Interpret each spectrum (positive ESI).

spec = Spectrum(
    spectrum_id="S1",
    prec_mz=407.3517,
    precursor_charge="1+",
    data=[(295.2262,100.0,"C18H31O3+"),(277.2157,77.9,"C18H29O2+"),(81.0700,26.9,"C6H9+"),(165.1270,22.0,"C11H17O+"),(95.0855,19.1,"C7H11+"),(107.0852,17.9,"C8H11+"),(151.1115,17.6,"C10H15O+"),(93.0699,16.2,"C7H9+"),(109.1009,13.2,"C8H13+"),(121.1011,12.6,"C9H13+"),(133.1008,12.0,"C10H13+"),(97.1011,11.0,"C7H13+"),(99.0802,10.9,"C6H11O+"),(79.0543,10.3,"C6H7+"),(147.1163,9.8,"C11H15+"),(145.1009,8.7,"C11H13+"),(95.0489,8.6,"C6H7O+"),(259.2058,8.5),(164.9945,7.9),(161.1319,7.9,"C12H17+"),(113.0963,7.5,"C7H13O+"),(119.0851,7.2,"C9H11+")]
)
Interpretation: Ion formula probably C26H47O3+. tR 7.7 min.

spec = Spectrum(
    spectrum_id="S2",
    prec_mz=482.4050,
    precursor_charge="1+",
    data=[(89.0596,100.0),(133.0858,57.1),(465.3775,32.2,"C25H53O7+ (loss of NH3)"),(283.1750,31.9,"C12H27O7+"),(85.1012,23.6,"C6H13+"),(177.1121,17.6),(271.2635,4.8),(95.0854,4.6,"C7H11+"),(109.1011,4.1,"C8H13+"),(315.2896,3.4),(195.1226,3.4),(107.0855,3.3),(81.0699,3.3),(83.0854,3.3),(121.1008,3.2),(125.0957,3.1),(111.1163,3.1)]
)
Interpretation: Likely formula C25H52O7 ([M+NH4]+, ion C25H56NO7+). Likely class: Organooxygen compounds. tR 6.7 min.
Structure candidates for C25H52O7 [M+NH4]+, most likely first: CCCCCCCCCCCCCOCCOCCOCCOCCOCCOCCO (0.30); CC(C)CCCCCCCCCCOCCOCCOCCOCCOCCOCCO (0.09); none of these (0.61)

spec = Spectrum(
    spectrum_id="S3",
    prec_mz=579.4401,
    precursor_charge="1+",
    data=[(579.4404,100.0,"C38H59O4+ precursor"),(561.4308,18.6,"C38H57O3+ (loss of H2O)"),(107.0854,11.6,"C8H11+"),(121.1010,8.0,"C9H13+"),(95.0852,6.5,"C7H11+"),(105.0695,6.4,"C8H9+"),(119.0854,6.2,"C9H11+"),(281.1882,6.1),(159.1176,6.1),(121.0646,5.9,"C8H9O+"),(135.1164,5.8,"C10H15+"),(133.1008,5.7,"C10H13+"),(93.0695,5.6,"C7H9+"),(109.1011,5.4,"C8H13+"),(135.0793,5.4,"C9H11O+"),(308.3687,5.1),(137.1332,4.7,"C10H17+")]
)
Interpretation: The ion is C38H59O4+. tR 8.2 min.

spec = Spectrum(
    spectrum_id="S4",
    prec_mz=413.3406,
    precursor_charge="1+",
    data=[(275.2731,100.0,"C20H35+"),(135.1167,59.2,"C10H15+"),(81.0699,44.0,"C6H9+"),(413.3410,32.2,"C28H45O2+ precursor"),(95.0855,30.3,"C7H11+"),(163.1479,25.3,"C12H19+"),(121.1012,24.7,"C9H13+"),(107.0853,24.1,"C8H11+"),(177.1632,19.8,"C13H21+"),(149.1325,19.2,"C11H17+"),(109.1009,16.7,"C8H13+"),(93.0698,14.6,"C7H9+"),(85.1010,11.2,"C6H13+"),(385.3461,10.7,"C27H45O+ (loss of CO)"),(97.1009,7.6,"C7H13+"),(265.3082,7.1),(127.9819,5.4),(83.0854,5.4,"C6H11+"),(79.0542,4.4,"C6H7+")]
)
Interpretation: The ion is C28H45O2+. tR 7.9 min.

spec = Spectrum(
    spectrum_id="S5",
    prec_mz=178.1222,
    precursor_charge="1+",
    data=[(178.1223,100.0,"C11H16NO+ precursor"),(119.0490,50.1,"C8H7O+ (loss of C3H9N)"),(91.0541,16.1,"C7H7+ (loss of C4H9NO)")]
)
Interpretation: The ion is C11H16NO+. tR 9.7 min.

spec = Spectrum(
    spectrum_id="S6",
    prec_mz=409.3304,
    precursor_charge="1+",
    data=[(111.0803,100.0,"C7H11O+"),(95.0489,48.8,"C6H7O+"),(153.0912,33.9,"C9H13O2+"),(135.0801,28.8,"C9H11O+"),(151.0754,18.1,"C9H11O2+"),(165.0906,17.1,"C10H13O2+"),(85.1011,16.8,"C6H13+"),(93.0698,15.8,"C7H9+"),(177.0905,13.4,"C11H13O2+"),(95.0855,10.9,"C7H11+"),(107.0854,7.0,"C8H11+"),(81.0698,6.9,"C6H9+"),(163.0753,6.8,"C10H11O2+"),(90.9118,4.4)]
)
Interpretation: Likely formula C25H44O4 ([M+H]+, ion C25H45O4+). tR 7.8 min.

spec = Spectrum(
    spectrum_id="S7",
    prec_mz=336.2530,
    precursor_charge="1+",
    data=[(192.1379,100.0,"C12H18NO+"),(290.2108,72.9,"C18H28NO2+ (loss of C2H6O)"),(164.1068,57.7,"C10H14NO+"),(125.0958,37.8),(336.2529,35.0,"C20H34NO3+ precursor"),(107.0854,24.5,"C8H11+"),(97.1011,21.4,"C7H13+"),(99.0804,17.5,"C6H11O+"),(217.1425,14.9),(135.0798,10.4,"C9H11O+"),(153.0907,9.0,"C9H13O2+"),(138.1275,8.3,"C9H16N+"),(238.1808,6.4),(79.0542,6.2,"C6H7+"),(262.2157,5.9,"C17H28NO+ (loss of C3H6O2)"),(80.0496,5.9,"C5H6N+"),(150.1270,4.0),(171.1010,3.9),(93.0697,3.9),(244.2043,3.8),(272.1995,3.7),(83.0854,3.4)]
)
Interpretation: The ion is C20H34NO3+. tR 6.8 min.

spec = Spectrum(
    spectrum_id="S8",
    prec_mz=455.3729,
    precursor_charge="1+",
    data=[(455.3728,100.0,"C27H51O5+ precursor"),(97.1011,82.6,"C7H13+"),(125.0959,54.0),(95.0854,51.0,"C7H11+"),(81.0699,46.7,"C6H9+"),(83.0855,43.8,"C6H11+"),(79.0543,37.6,"C6H7+"),(107.0853,34.6,"C8H11+"),(85.1012,29.7,"C6H13+"),(109.1010,26.1,"C8H13+"),(239.2357,15.2,"C16H31O+"),(199.1327,11.8,"C11H19O3+"),(123.1168,10.5,"C9H15+"),(143.1065,10.1,"C8H15O2+"),(313.2739,9.0,"C19H37O3+"),(251.0554,5.7),(83.0494,4.9,"C5H7O+"),(447.3450,4.8),(409.3268,4.0),(413.4416,3.0),(304.6707,3.0),(132.1705,2.9)]
)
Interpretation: Ion formula probably C27H51O5+. Another ion of the same compound would help confirm this. tR 7.8 min.

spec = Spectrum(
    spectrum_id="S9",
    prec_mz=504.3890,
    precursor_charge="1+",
    data=[(469.3524,100.0,"C27H49O6+ (loss of H2O + NH3)"),(213.1117,76.0,"C11H17O4+"),(175.0965,50.6,"C8H15O4+"),(83.0855,46.0,"C6H11+"),(313.2727,44.3,"C19H37O3+"),(231.1224,29.2,"C11H19O5+"),(111.0803,26.0,"C7H11O+"),(157.0862,22.6,"C8H13O3+"),(95.0854,15.5,"C7H11+"),(81.0699,10.9,"C6H9+"),(123.1164,6.5,"C9H15+"),(109.1012,6.3,"C8H13+"),(129.0904,6.1,"C7H13O2+"),(85.1013,5.6,"C6H13+"),(97.1010,5.2,"C7H13+"),(139.0748,4.6,"C8H11O2+"),(201.1490,4.3,"C11H21O3+"),(203.8923,4.1),(79.0544,3.5),(94.9721,3.3)]
)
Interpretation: Likely formula C27H50O7 ([M+NH4]+, ion C27H54NO7+). tR 7.6 min.

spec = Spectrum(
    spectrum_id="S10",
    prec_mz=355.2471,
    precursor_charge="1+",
    data=[(109.1010,100.0,"C8H13+"),(355.2464,49.8,"C20H35O5+ precursor"),(127.1115,30.0,"C8H15O+"),(173.1169,14.9,"C9H17O3+"),(81.0699,8.7,"C6H9+"),(95.0854,8.0,"C7H11+"),(119.0854,7.7,"C9H11+"),(83.0854,6.4,"C6H11+"),(155.1061,6.3,"C9H15O2+"),(137.0954,5.5,"C9H13O+"),(111.0802,5.1,"C7H11O+"),(91.0538,3.6),(107.0855,3.4)]
)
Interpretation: The ion is C20H35O5+. tR 7.0 min.

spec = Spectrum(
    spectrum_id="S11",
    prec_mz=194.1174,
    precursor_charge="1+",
    data=[(194.1173,100.0,"C11H16NO2+ precursor"),(135.0439,61.3,"C8H7O2+ (loss of C3H9N)"),(111.9682,17.6),(129.9787,6.0),(107.0490,5.5,"C7H7O+ (loss of C4H9NO)")]
)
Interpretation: The ion is C11H16NO2+. tR 9.8 min.
Structure candidates for C11H16NO2 [M]+, most likely first: (4-carboxyphenyl)methyl-trimethylazanium, C[N+](C)(C)Cc1ccc(C(=O)O)cc1 (0.32); none of these (0.68)

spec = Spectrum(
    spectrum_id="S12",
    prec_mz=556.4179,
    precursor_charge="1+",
    data=[(313.2732,100.0,"C19H37O3+"),(227.1276,80.3,"C12H19O4+"),(163.1113,57.0,"C11H15O+"),(521.3813,48.4,"C31H53O6+ (loss of H2O + NH3)"),(135.1165,26.3,"C10H15+"),(283.1528,25.6,"C15H23O5+"),(95.0851,22.6,"C7H11+"),(145.1008,13.8,"C11H13+"),(181.1213,13.6,"C11H17O2+"),(121.1008,11.5,"C9H13+"),(85.1012,9.8,"C6H13+"),(109.1012,9.7,"C8H13+"),(93.0698,8.1,"C7H9+"),(133.1008,7.8,"C10H13+"),(83.0857,6.8,"C6H11+"),(79.0542,6.7,"C6H7+"),(174.8230,6.2),(318.9296,6.0),(107.0852,5.9,"C8H11+"),(110.8601,5.7),(315.9777,5.6),(95.0953,4.6)]
)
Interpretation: Likely formula C31H54O7 ([M+NH4]+, ion C31H58NO7+). tR 8.0 min.

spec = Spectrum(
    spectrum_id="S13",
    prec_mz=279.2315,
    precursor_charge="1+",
    data=[(81.0699,100.0,"C6H9+"),(95.0854,99.0,"C7H11+"),(279.2310,43.1,"C18H31O2+ precursor"),(109.1010,31.4,"C8H13+"),(123.1166,21.1,"C9H15+"),(137.1321,16.7,"C10H17+"),(107.0854,15.5,"C8H11+"),(121.1009,11.3,"C9H13+"),(135.1165,11.1,"C10H15+"),(93.0697,10.9,"C7H9+"),(173.1319,10.7),(148.9898,9.7),(149.0231,9.1),(159.1165,8.5),(133.1009,7.6,"C10H13+"),(83.0854,7.3,"C6H11+"),(131.0853,7.2,"C10H11+"),(79.0543,6.8,"C6H7+"),(149.1321,6.6,"C11H17+"),(151.1478,6.3,"C11H19+"),(145.1011,6.2,"C11H13+"),(147.1167,6.2,"C11H15+")]
)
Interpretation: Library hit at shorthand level: FA 18:3 | C18H30O2 | [M+H]+. tR 7.1 min.

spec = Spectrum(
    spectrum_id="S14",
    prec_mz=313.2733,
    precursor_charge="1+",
    data=[(313.2734,100.0,"C19H37O3+ precursor"),(95.0852,41.4,"C7H11+"),(85.1011,38.4,"C6H13+"),(81.0700,27.5,"C6H9+"),(109.1011,21.1,"C8H13+"),(83.0855,19.9,"C6H11+"),(257.2473,9.8,"C16H33O2+ (loss of C3H4O)"),(103.0749,6.6,"C5H11O2+"),(97.1012,6.6,"C7H13+"),(123.1171,5.6,"C9H15+")]
)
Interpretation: The ion is C19H37O3+. tR 7.7 min.

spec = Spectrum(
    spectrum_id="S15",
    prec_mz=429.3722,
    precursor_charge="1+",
    data=[(429.3717,100.0,"C29H49O2+ precursor"),(95.0853,21.5,"C7H11+"),(81.0701,20.0,"C6H9+"),(411.3606,19.8,"C29H47O+ (loss of H2O)"),(393.3508,13.0,"C29H45+ (loss of 2 H2O)"),(175.1111,11.4,"C12H15O+"),(109.1011,9.2,"C8H13+"),(159.1167,7.8,"C12H15+"),(135.1159,7.1,"C10H15+"),(147.1161,6.1,"C11H15+"),(157.1008,6.0,"C12H13+"),(131.0851,5.2,"C10H11+"),(93.0702,5.0,"C7H9+"),(133.1006,4.9,"C10H13+"),(163.1485,4.7,"C12H19+"),(149.1324,4.6,"C11H17+"),(111.1165,4.6,"C8H15+"),(83.0854,4.4,"C6H11+"),(79.0545,4.3,"C6H7+"),(107.0851,4.1,"C8H11+"),(185.1313,3.9,"C14H17+"),(123.1168,3.8,"C9H15+")]
)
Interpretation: Likely formula C29H48O2 ([M+H]+, ion C29H49O2+). tR 8.5 min.
Structure candidates for C29H48O2 [M+H]+, most likely first: CCC(CCC(C)C1CCC2C3C(=O)C=C4CC(O)CCC4(C)C3CCC12C)C(C)C (0.21); CCC(CCC(C)C1CCC2C3C(C=O)=C4CC(O)CCC4(C)C3CCC12C)C(C)C (0.12); Stigmastane-3,6-dione, CCC(CCC(C)C1CCC2C3CC(=O)C4CC(=O)CCC4(C)C3CCC12C)C(C)C (0.11); 1alpha-Hydroxyvitamin D5, C=C1C(=CC=C2CCCC3(C)C2CCC3C(C)CCC(CC)C(C)C)CC(O)CC1O (0.04); none of these (0.52)

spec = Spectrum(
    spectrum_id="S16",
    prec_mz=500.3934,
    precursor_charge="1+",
    data=[(209.1168,100.0,"C12H17O3+"),(465.3567,98.1,"C28H49O5+ (loss of H2O + NH3)"),(167.1064,33.7,"C10H15O2+"),(149.0958,32.3,"C10H13O+"),(81.0699,31.9,"C6H9+"),(191.1067,26.8,"C12H15O2+"),(163.1112,22.3,"C11H15O+"),(109.1009,14.1,"C8H13+"),(101.0595,13.1,"C5H9O2+"),(125.0596,9.1,"C7H9O2+"),(131.0853,8.7,"C10H11+"),(145.1009,8.3,"C11H13+"),(121.1010,8.3,"C9H13+"),(107.0854,7.8,"C8H11+"),(95.0852,7.7,"C7H11+"),(129.0545,7.0,"C6H9O3+"),(181.1217,6.8,"C11H17O2+"),(99.0439,6.2,"C5H7O2+"),(101.0233,4.9,"C4H5O3+"),(227.1279,4.9,"C12H19O4+"),(173.0964,4.3,"C12H13O+"),(135.1170,4.1,"C10H15+")]
)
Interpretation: The ion is C28H54NO6+. tR 8.0 min.

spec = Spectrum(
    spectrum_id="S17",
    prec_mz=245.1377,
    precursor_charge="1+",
    data=[(125.0958,100.0),(97.1011,86.9,"C7H13+"),(189.1118,60.9,"C9H17O4+ (loss of C3H4O)"),(245.1379,40.4,"C12H21O5+ precursor"),(107.0855,24.4,"C8H11+"),(83.0855,23.3,"C6H11+"),(171.1016,11.7,"C9H15O3+ (loss of C3H6O2)"),(135.0806,9.0,"C9H11O+"),(81.0701,7.4,"C6H9+"),(79.0544,7.0,"C6H7+"),(93.0700,6.5,"C7H9+"),(87.8942,6.3),(97.0648,4.8,"C6H9O+")]
)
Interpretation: The ion is C12H21O5+. tR 7.7 min.

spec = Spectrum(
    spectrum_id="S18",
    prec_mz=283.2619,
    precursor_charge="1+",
    data=[(97.1010,100.0,"C7H13+"),(135.1165,98.1,"C10H15+"),(121.1010,97.9,"C9H13+"),(83.0855,94.0,"C6H11+"),(219.2104,89.7,"C16H27+ (loss of C2H8O2)"),(95.0854,81.2,"C7H11+"),(81.0699,71.4,"C6H9+"),(149.1321,69.7,"C11H17+"),(237.2208,67.9),(107.0853,64.7,"C8H11+"),(93.0697,50.3,"C7H9+"),(97.0646,44.2,"C6H9O+"),(109.1009,43.0,"C8H13+"),(111.1166,36.0,"C8H15+"),(163.1479,34.0),(111.0801,29.2,"C7H11O+"),(79.0543,29.2,"C6H7+"),(123.1163,24.6,"C9H15+"),(283.2623,18.5,"C18H35O2+ precursor"),(137.1323,18.4,"C10H17+"),(85.1010,16.7,"C6H13+"),(125.0960,16.6)]
)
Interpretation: Tentative: FA 18:1 (C18H34O2, [M+H]+). The chain is known only by its carbons and double bonds. tR 7.2 min.

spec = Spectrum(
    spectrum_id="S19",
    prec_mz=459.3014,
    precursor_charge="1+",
    data=[(347.1768,100.0,"C20H28O3P+"),(291.1141,96.1,"C16H20O3P+"),(235.0516,85.4,"C12H12O3P+"),(403.2386,12.9,"C24H36O3P+ (loss of C4H8)"),(95.0491,3.5)]
)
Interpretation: Likely formula C28H43O3P ([M+H]+, ion C28H44O3P+). tR 8.3 min.
Structure candidates for C28H43O3P [M+H]+, most likely first: bis(2,4-ditert-butylphenyl) hydrogen phosphite, CC(C)(C)c1ccc(OP(O)Oc2ccc(C(C)(C)C)cc2C(C)(C)C)c(C(C)(C)C)c1 (0.49); bis(3,5-ditert-butylphenyl) hydrogen phosphite, CC(C)(C)c1cc(OP(O)Oc2cc(C(C)(C)C)cc(C(C)(C)C)c2)cc(C(C)(C)C)c1 (0.03); bis(3,4-ditert-butylphenyl) hydrogen phosphite, CC(C)(C)c1ccc(OP(O)Oc2ccc(C(C)(C)C)c(C(C)(C)C)c2)cc1C(C)(C)C (0.03); none of these (0.45)

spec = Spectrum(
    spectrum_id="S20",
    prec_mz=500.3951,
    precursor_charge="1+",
    data=[(170.1173,100.0,"C9H16NO2+"),(482.3843,40.9,"C28H52NO5+ (loss of H2O)"),(107.0854,31.1,"C8H11+"),(125.0961,29.2),(313.2731,21.1,"C19H37O3+"),(135.0802,20.3,"C9H11O+"),(97.1010,16.0,"C7H13+"),(153.0904,14.4,"C9H13O2+"),(124.1116,13.9,"C8H14N+"),(81.0699,12.7,"C6H9+"),(95.0856,12.7,"C7H11+"),(142.1226,11.1,"C8H16NO+"),(152.1064,10.8,"C9H14NO+"),(95.0490,9.6,"C6H7O+"),(93.0697,8.3,"C7H9+"),(79.0543,8.1,"C6H7+"),(83.0853,7.1,"C6H11+"),(109.1007,6.8,"C8H13+"),(258.2271,6.1),(283.9593,5.5),(121.8586,5.0),(87.0440,4.9,"C4H7O2+")]
)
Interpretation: Likely formula C28H53NO6 ([M+H]+, ion C28H54NO6+). tR 7.5 min.

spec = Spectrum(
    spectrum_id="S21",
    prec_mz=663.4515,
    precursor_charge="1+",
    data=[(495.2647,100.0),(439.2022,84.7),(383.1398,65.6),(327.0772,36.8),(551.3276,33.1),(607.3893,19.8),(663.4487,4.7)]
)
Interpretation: Not annotated. tR 8.6 min.

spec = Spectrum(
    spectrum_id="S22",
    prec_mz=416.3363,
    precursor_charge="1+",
    data=[(125.0595,100.0,"C7H9O2+"),(97.0646,89.2,"C6H9O+"),(143.0700,66.9,"C7H11O3+"),(95.0853,24.1,"C7H11+"),(109.1011,15.1,"C8H13+"),(81.0699,14.8,"C6H9+"),(83.0855,13.9,"C6H11+"),(239.2363,13.2,"C16H31O+"),(85.1012,12.7,"C6H13+"),(115.0747,9.6,"C6H11O2+"),(399.3096,7.8,"C23H43O5+ (loss of NH3)"),(381.3005,6.5,"C23H41O4+ (loss of H2O + NH3)"),(113.0595,6.1,"C6H9O2+"),(97.1010,6.0,"C7H13+"),(79.0543,5.4,"C6H7+"),(123.1165,4.9,"C9H15+"),(137.1322,3.6)]
)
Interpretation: The ion is C23H46NO5+. tR 7.7 min.

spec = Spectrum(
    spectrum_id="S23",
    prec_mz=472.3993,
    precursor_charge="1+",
    data=[(95.0490,100.0,"C6H7O+"),(111.0803,55.2,"C7H11O+"),(153.0907,28.9,"C9H13O2+"),(93.0698,6.7,"C7H9+"),(83.0491,6.0,"C5H7O+"),(113.0595,5.5,"C6H9O2+")]
)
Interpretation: Formula only (level 4): ion C27H54NO5+; adduct uncertain. tR 8.3 min.

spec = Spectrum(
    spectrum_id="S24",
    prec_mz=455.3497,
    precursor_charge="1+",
    data=[(455.3535,100.0,"C30H47O3+ precursor"),(95.0855,31.3,"C7H11+"),(109.1009,30.9,"C8H13+"),(81.0699,18.5,"C6H9+"),(147.1164,16.6,"C11H15+"),(107.0854,16.3,"C8H11+"),(93.0696,16.0,"C7H9+"),(133.1011,14.6,"C10H13+"),(437.3380,13.9),(289.1794,13.6,"C18H25O3+"),(97.1009,13.5,"C7H13+"),(315.2309,13.2,"C21H31O2+"),(83.0854,11.4,"C6H11+"),(121.1009,11.2,"C9H13+"),(173.1324,10.7,"C13H17+"),(105.0697,10.4,"C8H9+"),(159.1169,10.0,"C12H15+"),(201.1635,9.5,"C15H21+"),(315.1965,9.1),(149.1323,9.0,"C11H17+"),(123.1162,8.8,"C9H15+"),(131.0857,8.1,"C10H11+")]
)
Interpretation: Ion formula probably C30H47O3+. tR 7.0 min.

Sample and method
Organism listed for the study: Homo sapiens
Instrument: Q Exactive
Study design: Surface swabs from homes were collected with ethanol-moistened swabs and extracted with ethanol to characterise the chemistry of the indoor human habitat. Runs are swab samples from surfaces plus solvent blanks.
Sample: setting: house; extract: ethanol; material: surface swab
Project: Homechem LCMS data
Tags: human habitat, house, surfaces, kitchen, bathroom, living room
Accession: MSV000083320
